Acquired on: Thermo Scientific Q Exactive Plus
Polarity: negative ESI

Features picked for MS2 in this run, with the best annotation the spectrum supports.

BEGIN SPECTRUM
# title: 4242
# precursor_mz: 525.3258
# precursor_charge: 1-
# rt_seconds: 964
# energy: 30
[525.3260,1.000] <precursor>
[79.9574,0.468]
[68.0981,0.081]
[163.0768,0.069] <C10H11O2->
[243.0341,0.051] <C10H11O5S->
[80.9650,0.036] <HO3S->
[71.9187,0.016]
[56.0835,0.015]
[240.0075,0.015]
[66.9392,0.015]
END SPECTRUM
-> Likely formula C29H50O6S ([M-H]-, ion C29H49O6S-). Class: Prenol lipids.
Chance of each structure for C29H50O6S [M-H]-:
  Cc1c(C)c2c(c(C)c1O)CC(OS(=O)(=O)O)C(C)(CCCC(C)CCCC(C)CCCC(C)C)O2 0.06
  Cc1c(C)c2c(c(C)c1OS(=O)(=O)O)CCC(C)(CCCC(C)CCCC(C)CCCC(C)CO)O2 (in silico) 0.05
  Cc1c(C)c2c(c(C)c1OS(=O)(=O)O)CC(O)C(C)(CCCC(C)CCCC(C)CCCC(C)C)O2 (in silico) 0.03
  other 0.86

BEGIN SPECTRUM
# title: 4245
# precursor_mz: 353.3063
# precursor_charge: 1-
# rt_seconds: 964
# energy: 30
[353.3063,1.000] <precursor>
[307.3007,0.249] <C21H39O- loss of CH2O2>
[96.9601,0.041]
[252.0125,0.014]
[130.8260,0.013]
[144.8317,0.013]
[170.1527,0.012]
[59.0517,0.012]
[113.9673,0.011]
END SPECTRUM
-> Ion formula C22H41O3-; adduct and structure open. Class: Fatty Acyls.

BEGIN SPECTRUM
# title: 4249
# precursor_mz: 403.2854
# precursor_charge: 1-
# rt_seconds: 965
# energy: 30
[403.2852,1.000] <precursor>
[161.0245,0.100] <C9H5O3->
[135.0448,0.053] <C8H7O2->
[179.0347,0.041] <C9H7O4->
[134.0374,0.038] <C8H6O2-•>
[137.0243,0.025] <C7H5O3->
[133.0293,0.023] <C8H5O2->
[139.0395,0.012] <C7H7O3->
[218.2011,0.007]
[140.8436,0.007]
[168.1302,0.006]
END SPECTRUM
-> Likely formula C25H40O4 ([M-H]-, ion C25H39O4-). Class: Cinnamic acids and derivatives.
Chance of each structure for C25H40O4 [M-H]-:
  hexadecyl 3-(3,4-dihydroxyphenyl)prop-2-enoate, CCCCCCCCCCCCCCCCOC(=O)C=Cc1ccc(O)c(O)c1 0.50
  other 0.50

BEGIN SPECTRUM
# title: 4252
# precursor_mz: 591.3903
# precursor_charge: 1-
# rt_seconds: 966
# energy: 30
[591.3899,1.000] <precursor>
[149.0608,0.633] <C9H9O2->
[113.0244,0.609] <C5H5O3->
[85.0295,0.388] <C4H5O2->
[75.0087,0.268] <C2H3O3->
[59.0139,0.202] <C2H3O2->
[99.0087,0.160] <C4H3O3->
[400.3350,0.147] <C27H44O2-•>
[71.0139,0.135] <C3H3O2->
[175.0248,0.128] <C6H7O6->
[95.0138,0.122] <C5H3O2->
[415.3583,0.104] <C28H47O2- loss of C6H8O6>
[87.0086,0.092] <C3H3O3->
[117.0192,0.084] <C4H5O4->
END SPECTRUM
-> Likely formula C34H56O8 ([M-H]-, ion C34H55O8-). Class: Prenol lipids.
Chance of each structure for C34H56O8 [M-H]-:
  Cc1c(OC2OC(C(=O)O)C(O)C(O)C2O)cc2c(c1C)OC(C)(CCCC(C)CCCC(C)CCCC(C)C)CC2 (in silico) 0.15
  other 0.85

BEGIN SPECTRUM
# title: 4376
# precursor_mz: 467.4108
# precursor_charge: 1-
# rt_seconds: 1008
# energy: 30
[383.3528,1.000] <C24H47O3- loss of C5H8O>
[101.0607,0.643] <C5H9O2->
[467.4104,0.631] <precursor>
[365.3426,0.499] <C24H45O2- loss of C5H10O2>
[67.9955,0.167]
[67.9916,0.148]
[337.3487,0.126] <C23H45O- loss of C6H10O3>
[384.3561,0.080]
[456.8749,0.062]
[414.3877,0.049]
[138.1753,0.046]
[243.0520,0.046]
END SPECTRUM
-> Ion formula C29H55O4-; adduct and structure open. Class: Fatty Acyls.

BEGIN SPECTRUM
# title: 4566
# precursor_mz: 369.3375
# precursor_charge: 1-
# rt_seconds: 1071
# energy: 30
[369.3377,1.000] <precursor>
[323.3319,0.329] <C22H43O- loss of CH2O2>
[85.1068,0.024]
[321.3129,0.022]
[307.8835,0.021]
[70.9023,0.021]
[233.1637,0.021]
[111.1027,0.021]
[92.0511,0.021]
END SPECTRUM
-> Ion formula C23H45O3-; adduct and structure open. Class: Fatty Acyls.

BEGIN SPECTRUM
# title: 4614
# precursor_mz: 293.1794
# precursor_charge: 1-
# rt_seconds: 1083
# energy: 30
[293.1793,1.000] <precursor>
[96.9601,0.435] <HO4S- loss of C14H28>
[180.9471,0.030]
[224.9368,0.022]
[99.9255,0.013]
[96.9219,0.012]
[94.9249,0.010]
END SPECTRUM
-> Likely formula C14H30O4S ([M-H]-, ion C14H29O4S-). Class: Organic sulfuric acids and derivatives.
Chance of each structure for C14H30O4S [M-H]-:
  Myristyl sulfate, CCCCCCCCCCCCCCOS(=O)(=O)O 0.30
  sodium-tetradecyl-sulfate, CCCCC(CC)CCC(CC(C)C)OS(=O)(=O)O 0.14
  other 0.56

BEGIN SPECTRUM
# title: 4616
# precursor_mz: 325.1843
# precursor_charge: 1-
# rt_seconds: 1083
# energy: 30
[325.1846,1.000] <precursor>
[183.0121,0.095] <C8H7O3S- loss of C10H22>
[121.9440,0.016]
[67.9466,0.012]
[184.0195,0.011] <C8H8O3S-•>
[61.9883,0.009]
[92.9278,0.009]
[129.9757,0.007]
[96.9598,0.007]
[265.1485,0.007]
[197.0280,0.007] <C9H9O3S- loss of C9H20>
[104.9540,0.006]
[256.9981,0.005]
[67.9427,0.005]
END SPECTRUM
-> Likely formula C18H30O3S ([M-H]-, ion C18H29O3S-). Class: Benzene and substituted derivatives.
Chance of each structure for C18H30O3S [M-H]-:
  4-dodecan-3-ylbenzenesulfonic acid, CCCCCCCCCC(CC)c1ccc(S(=O)(=O)O)cc1 0.19
  4-dodecan-2-ylbenzenesulfonic acid, CCCCCCCCCCC(C)c1ccc(S(=O)(=O)O)cc1 0.10
  Dodecylbenzenesulfonic acid, CCCCCCCCCCCCc1ccc(S(=O)(=O)O)cc1 0.05
  other 0.66
